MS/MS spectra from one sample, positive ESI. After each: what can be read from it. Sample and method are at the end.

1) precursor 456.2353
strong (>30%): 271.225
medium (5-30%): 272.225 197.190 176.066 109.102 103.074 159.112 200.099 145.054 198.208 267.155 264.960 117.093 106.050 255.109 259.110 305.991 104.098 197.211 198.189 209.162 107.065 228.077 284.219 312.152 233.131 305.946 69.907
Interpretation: Ion formula C19H39NO9P+; adduct and structure open. Retention 5.6 min.
Fragment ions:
- 284.219 C16H30NO3+
- 271.225 C16H31O3+
- 228.077 C10H15NO3P+
- 197.190 C13H25O+
- 109.102 C8H13+
- 106.050 C3H8NO3+

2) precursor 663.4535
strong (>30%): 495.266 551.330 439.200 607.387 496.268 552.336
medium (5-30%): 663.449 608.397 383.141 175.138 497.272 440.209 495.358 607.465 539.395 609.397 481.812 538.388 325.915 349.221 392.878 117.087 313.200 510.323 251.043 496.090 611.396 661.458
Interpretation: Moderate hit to Tris(2,4-di-tert-butylphenyl)phosphate, CC(C)(C)c1ccc(OP(=O)(Oc2ccc(C(C)(C)C)cc2C(C)(C)C)Oc2ccc(C(C)(C)C)cc2C(C)(C)C)c(C(C)(C)C)c1; C42H63O4P as [M+H]+. The formula is firmer than the structure. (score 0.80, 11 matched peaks). Retention 12.9 min.
Fragment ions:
- 663.449 precursor
- 607.387 C38H56O4P+
- 551.330 C34H48O4P+
- 495.266 C30H40O4P+
- 439.200 C26H32O4P+
- 383.141 C22H24O4P+

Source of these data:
Study organism: Homo sapiens
Instrument: maXis
Preparation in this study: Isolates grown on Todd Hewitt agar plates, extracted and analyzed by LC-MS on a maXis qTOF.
Medium: Todd Hewitt agar
Material: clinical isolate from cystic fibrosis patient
Data set: CF Strains Todd Hewitt Agar
Repository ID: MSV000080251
